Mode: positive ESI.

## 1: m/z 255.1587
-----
* 83.0861(82) (C6H11+ loss of C8H12O4)
* 95.0860(96) (C7H11+ loss of C7H12O4)
* 97.0653(65) (C6H9O+ loss of C8H14O3)
* 107.0859(43) (C8H11+ loss of C6H12O4)
* 109.1015(51) (C8H13+ loss of C6H10O4)
* 119.0858(44) (C9H11+ loss of C5H12O4)
* 121.1014(167)
* 123.0806(115)
* 125.0235(190) (C6H5O3+ loss of C8H18O)
* 125.0962(46) (C8H13O+ loss of C6H10O3)
* 135.1169(58) (C10H15+ loss of C4H8O4)
* 137.0961(308)
* 139.1117(55) (C9H15O+ loss of C5H8O3)
* 143.0339(91) (C6H7O4+ loss of C8H16)
* 153.0909(105) (C9H13O2+ loss of C5H10O2)
* 155.0703(98) (C8H11O3+ loss of C6H12O)
* 159.1168(152) (C12H15+ loss of C2H8O4)
* 167.1430(54) (C11H19O+ loss of C3H4O3)
* 177.1275(75) (C12H17O+ loss of C2H6O3)
* 181.0859(685) (C10H13O3+ loss of C4H10O)
* 197.1173(92) (C11H17O3+ loss of C3H6O)
* 199.0964(999) (C10H15O4+ loss of C4H8)
* 237.1483(82) (C14H21O3+ loss of H2O)
* 255.1591(219) (C14H23O4+ precursor)
-----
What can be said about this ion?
Composition C14H23O4+; not identified further. Confidence 0.99. RT 8.9 min.

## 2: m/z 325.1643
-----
* 81.0705(40) (C6H9+)
* 95.0859(45) (C7H11+)
* 97.0653(42) (C6H9O+)
* 107.0859(64) (C8H11+)
* 109.0651(141) (C7H9O+)
* 109.1018(43) (C8H13+)
* 111.0444(45) (C6H7O2+)
* 121.1014(153)
* 123.0806(207)
* 133.1012(40) (C10H13+ loss of C7H12O6)
* 135.0805(65) (C9H11O+ loss of C8H14O5)
* 139.0390(59) (C7H7O3+ loss of C10H18O3)
* 139.1116(58) (C9H15O+ loss of C8H10O5)
* 149.0963(52) (C10H13O+ loss of C7H12O5)
* 153.0910(837) (C9H13O2+ loss of C8H12O4)
* 163.1119(65) (C11H15O+ loss of C6H10O5)
* 165.0911(54) (C10H13O2+ loss of C7H12O4)
* 167.1067(174) (C10H15O2+ loss of C7H10O4)
* 169.0607(40)
* 169.0858(124) (C9H13O3+ loss of C8H12O3)
* 177.0907(56) (C11H13O2+ loss of C6H12O4)
* 181.0860(60) (C10H13O3+ loss of C7H12O3)
* 195.1016(48) (C11H15O3+ loss of C6H10O3)
* 209.0810(54) (C11H13O4+ loss of C6H12O2)
* 213.1120(121) (C11H17O4+ loss of C6H8O2)
* 219.1379(100) (C14H19O2+ loss of C3H6O4)
* 223.0968(132) (C12H15O4+ loss of C5H10O2)
* 233.1537(51) (C15H21O2+ loss of C2H4O4)
* 237.1484(223) (C14H21O3+ loss of C3H4O3)
* 247.1326(76)
* 261.1485(43) (C16H21O3+ loss of CH2O2 + H2O)
* 265.1434(999) (C15H21O4+ loss of C2H4O2)
* 267.1592(87) (C15H23O4+ loss of C2H2O2)
* 307.1533(110)
-----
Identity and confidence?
Composition C17H25O6+; not identified further. Confidence 0.99. RT 9.0 min.

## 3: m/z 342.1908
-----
* 101.0237(69) (C4H5O3+)
* 107.0858(50) (C8H11+)
* 123.0806(110)
* 149.0961(86) (C10H13O+ loss of C7H15NO5)
* 153.0910(47) (C9H13O2+ loss of C8H15NO4)
* 159.0806(49) (C11H11O+ loss of C6H17NO5)
* 159.1167(85) (C12H15+ loss of C5H13NO6)
* 167.0338(92) (C8H7O4+ loss of C9H21NO2)
* 171.1015(357) (C9H15O3+ loss of C8H13NO3)
* 177.0909(183) (C11H13O2+ loss of C6H15NO4)
* 179.1065(51) (C11H15O2+ loss of C6H13NO4)
* 195.1016(57) (C11H15O3+ loss of C6H13NO3)
* 205.0859(168)
* 223.0964(999) (C12H15O4+ loss of C5H13NO2)
* 241.1069(169) (C12H17O5+ loss of C5H11NO)
-----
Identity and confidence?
Likely formula C17H24O6 ([M+NH4]+, ion C17H28NO6+). Confidence 0.90. RT 8.9 min.

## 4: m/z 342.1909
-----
* 101.0237(63) (C4H5O3+)
* 107.0859(54) (C8H11+)
* 123.0806(121)
* 149.0961(94) (C10H13O+ loss of C7H15NO5)
* 153.0909(60) (C9H13O2+ loss of C8H15NO4)
* 159.0804(48) (C11H11O+ loss of C6H17NO5)
* 165.0910(104) (C10H13O2+ loss of C7H15NO4)
* 167.0338(90) (C8H7O4+ loss of C9H21NO2)
* 171.1015(368) (C9H15O3+ loss of C8H13NO3)
* 177.0910(188) (C11H13O2+ loss of C6H15NO4)
* 179.1066(46) (C11H15O2+ loss of C6H13NO4)
* 195.1016(56) (C11H15O3+ loss of C6H13NO3)
* 205.0859(170)
* 209.0808(123) (C11H13O4+ loss of C6H15NO2)
* 223.0964(999) (C12H15O4+ loss of C5H13NO2)
* 241.1069(174) (C12H17O5+ loss of C5H11NO)
* 265.1433(285)
* 269.1018(49) (C13H17O6+ loss of C4H11N)
* 307.1540(377) (C17H23O5+ loss of H2O + NH3)
-----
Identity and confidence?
Likely formula C17H24O6 ([M+NH4]+, ion C17H28NO6+). Confidence 0.95. RT 9.0 min.

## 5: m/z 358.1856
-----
* 95.0861(55) (C7H11+)
* 97.0652(133) (C6H9O+)
* 99.0445(46) (C5H7O2+)
* 99.0809(95) (C6H11O+)
* 109.0650(44) (C7H9O+)
* 109.1015(70) (C8H13+)
* 111.0808(52) (C7H11O+)
* 115.0392(122) (C5H7O3+)
* 115.0758(46) (C6H11O2+)
* 123.0806(129)
* 125.0961(49) (C8H13O+)
* 135.0804(45) (C9H11O+)
* 137.0962(80)
* 139.0752(47) (C8H11O2+)
* 143.0340(252) (C6H7O4+)
* 153.0910(161) (C9H13O2+)
* 155.1062(48) (C9H15O2+)
* 169.0859(42) (C9H13O3+ loss of C8H15NO4)
* 171.0287(654) (C7H7O5+ loss of C10H21NO2)
* 181.0859(149) (C10H13O3+ loss of C7H15NO4)
* 223.0962(40)
* 227.0915(165) (C11H15O5+ loss of C6H13NO2)
* 255.0862(999) (C12H15O6+ loss of C5H13NO)
* 267.1230(78) (C14H19O5+ loss of C3H9NO2)
* 317.1719(254)
* 341.1594(80) (C17H25O7+ loss of NH3)
* 358.1885(356) (C17H28NO7+ precursor)
-----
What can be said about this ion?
Likely formula C17H24O7 ([M+NH4]+, ion C17H28NO7+). Confidence 0.84. RT 8.9 min.

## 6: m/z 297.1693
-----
* 81.0704(126) (C6H9+)
* 95.0859(169) (C7H11+)
* 99.0445(181) (C5H7O2+ loss of C11H18O3)
* 107.0859(217) (C8H11+ loss of C8H14O5)
* 109.1015(376) (C8H13+ loss of C8H12O5)
* 111.0808(191) (C7H11O+ loss of C9H14O4)
* 113.0600(228) (C6H9O2+ loss of C10H16O3)
* 121.1014(306)
* 123.0806(999)
* 125.0962(316) (C8H13O+ loss of C8H12O4)
* 137.0598(183) (C8H9O2+ loss of C8H16O3)
* 141.0910(168) (C8H13O2+ loss of C8H12O3)
* 149.0960(118) (C10H13O+ loss of C6H12O4)
* 153.0911(310) (C9H13O2+ loss of C7H12O3)
* 161.0959(138) (C11H13O+ loss of C5H12O4)
* 161.1325(130) (C12H17+ loss of C4H8O5)
* 163.1118(381) (C11H15O+ loss of C5H10O4)
* 177.0910(353) (C11H13O2+ loss of C5H12O3)
* 179.1066(219) (C11H15O2+ loss of C5H10O3)
* 181.0862(220) (C10H13O3+ loss of C6H12O2)
* 181.1222(235) (C11H17O2+ loss of C5H8O3)
* 195.1016(511) (C11H15O3+ loss of C5H10O2)
* 203.1430(178) (C14H19O+ loss of C2H6O4)
* 221.1176(219) (C13H17O3+ loss of C3H8O2)
* 221.1533(278) (C14H21O2+ loss of C2H4O3)
* 223.0967(176) (C12H15O4+ loss of C4H10O)
* 232.9281(468)
* 235.1690(208)
* 237.1483(311)
* 239.1636(317)
* 250.9387(219)
* 251.1646(124) (C15H23O3+ loss of CH2O2)
* 261.1489(557) (C16H21O3+ loss of 2 H2O)
* 279.1593(978) (C16H23O4+ loss of H2O)
* 279.1945(151)
* 297.1696(350) (C16H25O5+ precursor)
-----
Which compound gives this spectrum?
Composition C16H25O5+; not identified further. Confidence 0.99. RT 9.0 min.

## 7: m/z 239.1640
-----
* 81.0705(54) (C6H9+ loss of C8H14O3)
* 83.0498(77) (C5H7O+ loss of C9H16O2)
* 95.0861(92) (C7H11+ loss of C7H12O3)
* 107.0859(62) (C8H11+ loss of C6H12O3)
* 109.0651(49) (C7H9O+ loss of C7H14O2)
* 109.1015(252) (C8H13+ loss of C6H10O3)
* 113.0601(260) (C6H9O2+ loss of C8H14O)
* 119.0860(42) (C9H11+ loss of C5H12O3)
* 121.1015(176)
* 123.0807(999)
* 123.1167(41) (C9H15+ loss of C5H8O3)
* 125.0963(107) (C8H13O+ loss of C6H10O2)
* 137.0963(178)
* 155.0705(47) (C8H11O3+ loss of C6H12)
* 155.1067(166) (C9H15O2+ loss of C5H8O)
* 161.1327(40) (C12H17+ loss of C2H6O3)
* 163.1118(142) (C11H15O+ loss of C3H8O2)
* 165.0912(65) (C10H13O2+ loss of C4H10O)
* 181.1225(63) (C11H17O2+ loss of C3H6O)
* 183.1018(40) (C10H15O3+ loss of C4H8)
* 203.1436(48) (C14H19O+ loss of 2 H2O)
* 221.1175(55)
* 221.1533(83)
* 239.1645(112) (C14H23O3+ precursor)
-----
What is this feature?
Composition C14H23O3+; not identified further. Confidence 1.00. Co-elutes with scan 6, which gives this ion as a fragment: possibly formed in the source. RT 9.1 min.

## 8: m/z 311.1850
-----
* 95.0860(74) (C7H11+)
* 107.0859(138) (C8H11+)
* 109.1014(87) (C8H13+)
* 119.0857(73) (C9H11+ loss of C8H16O5)
* 121.1015(141)
* 123.0807(131)
* 133.1012(86) (C10H13+ loss of C7H14O5)
* 137.0961(67)
* 145.1014(101) (C11H13+ loss of C6H14O5)
* 149.0961(525) (C10H13O+ loss of C7H14O4)
* 159.1168(129) (C12H15+ loss of C5H12O5)
* 161.1325(71) (C12H17+ loss of C5H10O5)
* 165.0911(80) (C10H13O2+ loss of C7H14O3)
* 173.0960(116)
* 175.1117(79) (C12H15O+ loss of C5H12O4)
* 187.1117(66)
* 187.1479(114) (C14H19+ loss of C3H8O5)
* 189.1275(74) (C13H17O+ loss of C4H10O4)
* 191.1066(226) (C12H15O2+ loss of C5H12O3)
* 199.1483(88) (C15H19+ loss of C2H8O5)
* 201.0909(97)
* 201.1637(331) (C15H21+ loss of C2H6O5)
* 209.1174(142) (C12H17O3+ loss of C5H10O2)
* 215.1430(137) (C15H19O+ loss of C2H8O4)
* 219.1015(188)
* 229.1586(638) (C16H21O+ loss of CH6O4)
* 231.1744(75) (C16H23O+ loss of CH4O4)
* 233.1175(86) (C14H17O3+ loss of C3H10O2)
* 233.1535(100) (C15H21O2+ loss of C2H6O3)
* 237.1120(95) (C13H17O4+ loss of C4H10O)
* 247.1692(380) (C16H23O2+ loss of CH2O2 + H2O)
* 257.1535(250) (C17H21O2+ loss of 3 H2O)
* 265.1798(174) (C16H25O3+ loss of CH2O2)
* 275.1640(999) (C17H23O3+ loss of 2 H2O)
* 293.1750(293) (C17H25O4+ loss of H2O)
* 311.1844(161) (C17H27O5+ precursor)
-----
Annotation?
Composition C17H27O5+; not identified further. Confidence 1.00. RT 9.0 min.

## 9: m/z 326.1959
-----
* 119.0858(49) (C9H11+)
* 123.0806(41)
* 127.0755(999) (C7H11O2+ loss of C10H17NO3)
* 139.0390(62) (C7H7O3+ loss of C10H21NO2)
* 153.0911(110) (C9H13O2+ loss of C8H15NO3)
* 154.0943(81)
* 161.0960(44) (C11H13O+ loss of C6H15NO4)
* 165.0911(74) (C10H13O2+ loss of C7H15NO3)
* 179.1066(97) (C11H15O2+ loss of C6H13NO3)
* 207.1016(262) (C12H15O3+ loss of C5H13NO2)
* 223.0967(64) (C12H15O4+ loss of C5H13NO)
* 225.1118(47)
* 235.0965(63)
* 235.1693(44) (C15H23O2+ loss of C2H5NO3)
* 253.1067(45)
* 263.1641(105) (C16H23O3+ loss of CH5NO2)
* 266.1469(164)
* 281.1745(66)
* 291.1588(40)
* 309.1701(115) (C17H25O5+ loss of NH3)
* 326.1963(224) (C17H28NO5+ precursor)
-----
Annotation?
Likely formula C17H24O5 ([M+NH4]+, ion C17H28NO5+). Confidence 0.91. RT 9.0 min.

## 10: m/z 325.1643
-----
* 93.0705(73) (C7H9+)
* 95.0859(66) (C7H11+)
* 97.0654(93) (C6H9O+)
* 101.0237(93) (C4H5O3+)
* 107.0859(108) (C8H11+)
* 109.0651(151) (C7H9O+)
* 109.1016(66) (C8H13+)
* 111.0808(108) (C7H11O+)
* 121.1015(225)
* 123.0807(404)
* 127.0755(77) (C7H11O2+ loss of C10H14O4)
* 135.0804(62) (C9H11O+ loss of C8H14O5)
* 137.0960(79)
* 139.1116(59) (C9H15O+ loss of C8H10O5)
* 141.0907(82) (C8H13O2+ loss of C9H12O4)
* 149.0962(171) (C10H13O+ loss of C7H12O5)
* 153.0906(104) (C9H13O2+ loss of C8H12O4)
* 159.0804(86) (C11H11O+ loss of C6H14O5)
* 163.0750(70) (C10H11O2+ loss of C7H14O4)
* 163.1115(87) (C11H15O+ loss of C6H10O5)
* 167.0339(113) (C8H7O4+ loss of C9H18O2)
* 169.0859(156) (C9H13O3+ loss of C8H12O3)
* 171.1016(158) (C9H15O3+ loss of C8H10O3)
* 177.0911(194) (C11H13O2+ loss of C6H12O4)
* 179.1067(73) (C11H15O2+ loss of C6H10O4)
* 181.0860(64) (C10H13O3+ loss of C7H12O3)
* 195.1017(105) (C11H15O3+ loss of C6H10O3)
* 205.0861(141) (C12H13O3+ loss of C5H12O3)
* 209.0806(151) (C11H13O4+ loss of C6H12O2)
* 223.0964(999) (C12H15O4+ loss of C5H10O2)
* 223.1327(58) (C13H19O3+ loss of C4H6O3)
* 241.1070(576) (C12H17O5+ loss of C5H8O)
* 265.1432(370)
* 267.1591(108) (C15H23O4+ loss of C2H2O2)
* 307.1541(463) (C17H23O5+ loss of H2O)
* 325.1671(82) (C17H25O6+ precursor)
-----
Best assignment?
Composition C17H25O6+; not identified further. Confidence 0.99. RT 8.9 min.

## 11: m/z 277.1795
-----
* 171.1380(41) (C10H19O2+ loss of C7H6O)
* 179.1066(127) (C11H15O2+ loss of C6H10O)
* 235.1691(999) (C15H23O2+ loss of C2H2O)
* 277.1796(841) (C17H25O3+ precursor)
-----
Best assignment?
Composition C17H25O3+; not identified further. Confidence 0.99. RT 8.9 min.

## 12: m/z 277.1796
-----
* 123.0806(56)
* 137.0597(72) (C8H9O2+ loss of C9H16O)
* 179.1067(121) (C11H15O2+ loss of C6H10O)
* 235.1352(66)
* 235.1691(942) (C15H23O2+ loss of C2H2O)
* 277.1794(999) (C17H25O3+ precursor)
-----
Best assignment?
Composition C17H25O3+; not identified further. Confidence 0.99. RT 9.0 min.

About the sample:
MS platform: Q Exactive
Method: positive mode
Run type: blank
Data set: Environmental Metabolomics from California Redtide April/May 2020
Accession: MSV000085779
